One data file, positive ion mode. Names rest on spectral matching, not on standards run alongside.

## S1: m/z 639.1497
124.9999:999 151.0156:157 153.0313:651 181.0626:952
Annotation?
Unknown. Elutes at 7.0 min.

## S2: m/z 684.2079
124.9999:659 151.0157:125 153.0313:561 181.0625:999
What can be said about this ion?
Unknown. Elutes at 7.0 min.

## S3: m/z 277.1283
105.0184:69[C3H5O4+] 129.0183:102[C5H5O4+] 133.0496:151[C5H9O4+] 157.0497:999[C7H9O4+]
Best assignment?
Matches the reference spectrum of Triethyl citrate. Formula C12H20O7, ion [M+H]+, structure O=C(CC(O)(CC(=O)OCC)C(=O)OCC)OCC. Class: Organic acids and derivatives / Carboxylic acids and derivatives. Elutes at 7.0 min.

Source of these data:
Source given for the study: environmental samples
Mass spectrometer: Q Exactive
This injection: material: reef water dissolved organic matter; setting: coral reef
Study: Moorea2021 Diel PearlJam Recharge
